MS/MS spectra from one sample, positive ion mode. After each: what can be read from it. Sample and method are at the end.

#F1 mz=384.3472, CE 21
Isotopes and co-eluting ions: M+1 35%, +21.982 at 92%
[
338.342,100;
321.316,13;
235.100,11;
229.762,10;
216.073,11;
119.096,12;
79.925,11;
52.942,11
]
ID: Composition C23H46NO3+; not identified further. It comes off at 327 s.
Fragment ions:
- 321.316: C22H41O+ (loss of CH5NO2)
- 338.342: C22H44NO+ (loss of CH2O2)

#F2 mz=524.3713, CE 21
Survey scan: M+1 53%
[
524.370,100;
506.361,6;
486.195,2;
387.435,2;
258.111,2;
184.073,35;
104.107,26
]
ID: Lipid: LPC 18:0 (C26H54NO7P, [M+H]+). It comes off at 326 s.
Fragment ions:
- 104.107: C5H14NO+
- 184.073: C5H15NO4P+
- 258.111: C8H21NO6P+
- 506.361: C26H53NO6P+ (loss of H2O)
- 524.370: precursor

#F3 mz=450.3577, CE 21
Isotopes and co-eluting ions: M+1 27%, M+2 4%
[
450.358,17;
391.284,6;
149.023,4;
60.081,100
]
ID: Composition C27H48NO4+; not identified further. It comes off at 354 s.
Fragment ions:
- 60.081: C3H10N+
- 391.284: C24H39O4+ (loss of C3H9N)
- 450.358: precursor

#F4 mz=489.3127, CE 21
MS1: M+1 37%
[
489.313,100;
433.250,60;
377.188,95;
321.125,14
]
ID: Likely formula C29H45O4P ([M+H]+, ion C29H46O4P+). It comes off at 358 s.
Fragment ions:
- 321.125: C17H22O4P+
- 377.188: C21H30O4P+
- 433.250: C25H38O4P+ (loss of C4H8)
- 489.313: precursor
Chance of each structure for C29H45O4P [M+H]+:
- bis(2,4-ditert-butylphenyl) methyl phosphate, COP(=O)(Oc1ccc(C(C)(C)C)cc1C(C)(C)C)Oc1ccc(C(C)(C)C)cc1C(C)(C)C, p=21%
- none of these, p=79%

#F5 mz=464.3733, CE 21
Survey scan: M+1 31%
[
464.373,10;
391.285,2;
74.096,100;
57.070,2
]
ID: Ion formula probably C28H50NO4+. It comes off at 355 s.
Fragment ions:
- 74.096: C4H12N+
- 464.373: precursor

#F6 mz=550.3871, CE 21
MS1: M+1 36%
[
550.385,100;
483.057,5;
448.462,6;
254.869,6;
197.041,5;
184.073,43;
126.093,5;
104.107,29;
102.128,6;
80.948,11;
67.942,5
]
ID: Lipid: LPC 20:1 (C28H56NO7P, [M+H]+). It comes off at 325 s.
Fragment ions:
- 102.128: C6H16N+
- 104.107: C5H14NO+
- 184.073: C5H15NO4P+
- 550.385: precursor

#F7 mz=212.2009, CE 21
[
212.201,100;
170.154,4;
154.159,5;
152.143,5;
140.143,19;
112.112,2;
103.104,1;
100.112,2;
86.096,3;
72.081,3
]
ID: Composition C13H26NO+; not identified further. It comes off at 367 s.
Fragment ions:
- 72.081: C4H10N+
- 86.096: C5H12N+
- 100.112: C6H14N+
- 112.112: C7H14N+
- 140.143: C9H18N+ (loss of C4H8O)
- 152.143: C10H18N+ (loss of C3H8O)
- 154.159: C10H20N+ (loss of C3H6O)
- 170.154: C10H20NO+ (loss of C3H6)
- 212.201: precursor

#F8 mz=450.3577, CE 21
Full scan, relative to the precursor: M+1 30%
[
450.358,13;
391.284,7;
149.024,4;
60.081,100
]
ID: Composition C27H48NO4+; not identified further. It comes off at 337 s.
Fragment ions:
- 60.081: C3H10N+
- 149.024: C8H5O3+
- 391.284: C24H39O4+ (loss of C3H9N)
- 450.358: precursor

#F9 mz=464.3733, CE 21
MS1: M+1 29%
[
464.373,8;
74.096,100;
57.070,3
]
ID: Ion formula probably C28H50NO4+. It comes off at 329 s.
Fragment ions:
- 74.096: C4H12N+
- 464.373: precursor

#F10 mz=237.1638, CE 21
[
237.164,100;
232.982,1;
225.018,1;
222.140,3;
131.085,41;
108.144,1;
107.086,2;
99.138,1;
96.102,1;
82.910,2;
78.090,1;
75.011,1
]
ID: Composition C18H21+; not identified further. It comes off at 351 s.
Fragment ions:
- 107.086: C8H11+
- 131.085: C10H11+
- 237.164: precursor
Chance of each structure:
- 1,1-bis(3,5-dimethylphenyl)ethanol, Cc1cc(C)cc(C(C)(O)c2cc(C)cc(C)c2)c1 as [M+H-H2O]+, p=8%
- 4-[1-(3,4-dimethylphenyl)ethenyl]-1,2-dimethylbenzene, C=C(c1ccc(C)c(C)c1)c1ccc(C)c(C)c1 as [M+H]+, p=5%
- 1-[1-(3,5-dimethylphenyl)ethenyl]-3,5-dimethylbenzene, C=C(c1cc(C)cc(C)c1)c1cc(C)cc(C)c1 as [M+H]+, p=4%
- 1,1-bis(2,5-dimethylphenyl)ethanol, Cc1ccc(C)c(C(C)(O)c2cc(C)ccc2C)c1 as [M+H-H2O]+, p=3%
- none of these, p=80%

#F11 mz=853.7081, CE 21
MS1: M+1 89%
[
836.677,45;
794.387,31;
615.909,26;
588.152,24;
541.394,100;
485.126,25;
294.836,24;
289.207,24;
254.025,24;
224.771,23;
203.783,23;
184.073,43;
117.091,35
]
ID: Not annotated. It comes off at 364 s.

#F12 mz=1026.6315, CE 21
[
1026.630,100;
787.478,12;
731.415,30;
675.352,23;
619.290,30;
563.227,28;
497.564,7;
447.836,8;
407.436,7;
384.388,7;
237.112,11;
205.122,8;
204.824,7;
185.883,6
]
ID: No annotation. It comes off at 336 s.

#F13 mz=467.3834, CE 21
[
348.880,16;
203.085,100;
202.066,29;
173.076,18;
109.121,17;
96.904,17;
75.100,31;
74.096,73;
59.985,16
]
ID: Unassigned. It comes off at 354 s.

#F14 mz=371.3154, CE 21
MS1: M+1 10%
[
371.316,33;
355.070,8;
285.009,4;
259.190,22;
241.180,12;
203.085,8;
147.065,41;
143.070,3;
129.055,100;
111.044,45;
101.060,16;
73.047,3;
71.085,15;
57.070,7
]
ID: [M+H]+, C22H42O4, CCCCC(CC)COC(=O)CCCCC(=O)OCC(CC)CCCC, Di(2-ethylhexyl) adipate [level 2]. It comes off at 360 s.
Fragment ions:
- 57.070: C4H9+ from *CCCC
- 71.085: C5H11+
- 101.060: C5H9O2+
- 111.044: C6H7O2+
- 129.055: C6H9O3+
- 147.065: C6H11O4+
- 241.180: C14H25O3+ from *C(=O)CCCCC(=O)OCC(CC)CCCC
- 259.190: C14H27O4+ from *OC(=O)CCCCC(=O)OCC(CC)CCCC
- 371.316: precursor

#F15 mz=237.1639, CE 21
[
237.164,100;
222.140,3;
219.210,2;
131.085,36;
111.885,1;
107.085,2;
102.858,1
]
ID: Composition C18H21+; not identified further. It comes off at 337 s.
Fragment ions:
- 107.085: C8H11+
- 131.085: C10H11+
- 237.164: precursor

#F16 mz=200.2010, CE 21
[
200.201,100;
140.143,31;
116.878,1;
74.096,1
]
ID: Likely formula C12H25NO ([M+H]+, ion C12H26NO+). It comes off at 341 s.
Fragment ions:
- 140.143: C9H18N+ (loss of C3H8O)
- 200.201: precursor

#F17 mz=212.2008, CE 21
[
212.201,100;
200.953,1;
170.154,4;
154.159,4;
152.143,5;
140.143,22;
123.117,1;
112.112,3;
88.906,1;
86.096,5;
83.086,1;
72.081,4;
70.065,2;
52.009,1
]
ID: Composition C13H26NO+; not identified further. It comes off at 346 s.
Fragment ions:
- 70.065: C4H8N+
- 72.081: C4H10N+
- 83.086: C6H11+
- 86.096: C5H12N+
- 112.112: C7H14N+
- 123.117: C9H15+ (loss of C4H11NO)
- 140.143: C9H18N+ (loss of C4H8O)
- 152.143: C10H18N+ (loss of C3H8O)
- 154.159: C10H20N+ (loss of C3H6O)
- 170.154: C10H20NO+ (loss of C3H6)
- 212.201: precursor

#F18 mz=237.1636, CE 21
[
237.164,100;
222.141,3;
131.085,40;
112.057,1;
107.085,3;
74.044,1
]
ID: Composition C18H21+; not identified further. It comes off at 328 s.
Fragment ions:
- 107.085: C8H11+
- 131.085: C10H11+
- 237.164: precursor
Chance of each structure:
- 1,1-bis(3,5-dimethylphenyl)ethanol, Cc1cc(C)cc(C(C)(O)c2cc(C)cc(C)c2)c1 as [M+H-H2O]+, p=8%
- 4-[1-(3,4-dimethylphenyl)ethenyl]-1,2-dimethylbenzene, C=C(c1ccc(C)c(C)c1)c1ccc(C)c(C)c1 as [M+H]+, p=5%
- 1-[1-(3,5-dimethylphenyl)ethenyl]-3,5-dimethylbenzene, C=C(c1cc(C)cc(C)c1)c1cc(C)cc(C)c1 as [M+H]+, p=4%
- 1,1-bis(2,5-dimethylphenyl)ethanol, Cc1ccc(C)c(C(C)(O)c2cc(C)ccc2C)c1 as [M+H-H2O]+, p=3%
- none of these, p=80%

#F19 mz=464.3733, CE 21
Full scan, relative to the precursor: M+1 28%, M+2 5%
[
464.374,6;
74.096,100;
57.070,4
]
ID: Ion formula probably C28H50NO4+. It comes off at 321 s.
Fragment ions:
- 74.096: C4H12N+
- 464.374: precursor

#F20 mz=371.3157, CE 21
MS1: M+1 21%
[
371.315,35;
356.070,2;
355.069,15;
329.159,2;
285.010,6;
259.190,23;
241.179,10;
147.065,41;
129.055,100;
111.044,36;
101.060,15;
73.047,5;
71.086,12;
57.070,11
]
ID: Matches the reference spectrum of Di(2-ethylhexyl) adipate. Formula C22H42O4, ion [M+H]+, structure CCCCC(CC)COC(=O)CCCCC(=O)OCC(CC)CCCC. It comes off at 352 s.
Fragment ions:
- 57.070: C4H9+ from *CCCC
- 71.086: C5H11+
- 101.060: C5H9O2+
- 111.044: C6H7O2+
- 129.055: C6H9O3+
- 147.065: C6H11O4+
- 241.179: C14H25O3+ from *C(=O)CCCCC(=O)OCC(CC)CCCC
- 259.190: C14H27O4+ from *OC(=O)CCCCC(=O)OCC(CC)CCCC
- 371.315: precursor

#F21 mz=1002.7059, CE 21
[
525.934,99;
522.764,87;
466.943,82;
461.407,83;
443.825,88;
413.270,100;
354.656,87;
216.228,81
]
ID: Not annotated. It comes off at 350 s.

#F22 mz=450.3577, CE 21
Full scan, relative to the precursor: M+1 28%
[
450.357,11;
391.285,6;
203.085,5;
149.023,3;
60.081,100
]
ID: Composition C27H48NO4+; not identified further. It comes off at 328 s.
Fragment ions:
- 60.081: C3H10N+
- 391.285: C24H39O4+ (loss of C3H9N)
- 450.357: precursor

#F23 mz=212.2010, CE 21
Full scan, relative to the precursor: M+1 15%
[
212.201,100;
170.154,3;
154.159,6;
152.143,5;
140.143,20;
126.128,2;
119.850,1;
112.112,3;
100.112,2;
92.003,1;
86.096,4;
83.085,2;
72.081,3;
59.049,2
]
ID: Composition C13H26NO+; not identified further. It comes off at 323 s.
Fragment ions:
- 59.049: C3H7O+
- 72.081: C4H10N+
- 83.085: C6H11+
- 86.096: C5H12N+
- 100.112: C6H14N+
- 112.112: C7H14N+
- 126.128: C8H16N+ (loss of C5H10O)
- 140.143: C9H18N+ (loss of C4H8O)
- 152.143: C10H18N+ (loss of C3H8O)
- 154.159: C10H20N+ (loss of C3H6O)
- 170.154: C10H20NO+ (loss of C3H6)
- 212.201: precursor

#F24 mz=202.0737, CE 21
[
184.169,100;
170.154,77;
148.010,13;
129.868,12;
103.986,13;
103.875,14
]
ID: No annotation. It comes off at 339 s.

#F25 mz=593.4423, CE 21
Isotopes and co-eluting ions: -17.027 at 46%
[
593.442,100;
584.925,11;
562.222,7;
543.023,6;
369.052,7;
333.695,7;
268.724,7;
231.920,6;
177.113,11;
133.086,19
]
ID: No confident match or formula. It comes off at 328 s.

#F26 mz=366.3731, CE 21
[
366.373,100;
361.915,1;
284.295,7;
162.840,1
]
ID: Composition C24H48NO+; not identified further. It comes off at 354 s.
Fragment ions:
- 284.295: C18H38NO+ (loss of C6H10)
- 366.373: precursor
Chance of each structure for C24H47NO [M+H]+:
- N-cyclohexyloctadecanamide, CCCCCCCCCCCCCCCCCC(=O)NC1CCCCC1, p=7%
- N-(3-ethylcyclobutyl)octadecanamide, CCCCCCCCCCCCCCCCCC(=O)NC1CC(CC)C1, p=3%
- none of these, p=90%

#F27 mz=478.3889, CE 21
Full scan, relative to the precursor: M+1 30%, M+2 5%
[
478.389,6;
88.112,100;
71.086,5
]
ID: Ion formula probably C29H52NO4+. Likely class: Steroids and steroid derivatives. It comes off at 347 s.
Fragment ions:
- 71.086: C5H11+
- 88.112: C5H14N+
- 478.389: precursor

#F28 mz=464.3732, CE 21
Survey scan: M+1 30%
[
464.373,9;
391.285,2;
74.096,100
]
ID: Ion formula probably C28H50NO4+. It comes off at 364 s.
Fragment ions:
- 74.096: C4H12N+
- 464.373: precursor

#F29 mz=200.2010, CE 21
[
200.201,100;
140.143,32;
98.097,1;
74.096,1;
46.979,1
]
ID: Composition C12H26NO+; not identified further. It comes off at 330 s.
Fragment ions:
- 140.143: C9H18N+ (loss of C3H8O)
- 200.201: precursor

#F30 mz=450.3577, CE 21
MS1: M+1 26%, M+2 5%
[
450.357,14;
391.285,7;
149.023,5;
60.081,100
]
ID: Composition C27H48NO4+; not identified further. It comes off at 363 s.
Fragment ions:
- 60.081: C3H10N+
- 149.023: C8H5O3+
- 391.285: C24H39O4+ (loss of C3H9N)
- 450.357: precursor

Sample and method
Organism or sample type: Homo sapiens; human cytomegalovirus
MS platform: Thermo Orbitrap Exploris 240
This injection: dose: 100 ug/mL; treatment: HCMV infection with phosphonoacetic acid; time: 72 hours post infection; material: cultured primary fibroblast cells; method: positive mode, reversed phase C18; strain: primary human foreskin fibroblasts (HFF)
Study: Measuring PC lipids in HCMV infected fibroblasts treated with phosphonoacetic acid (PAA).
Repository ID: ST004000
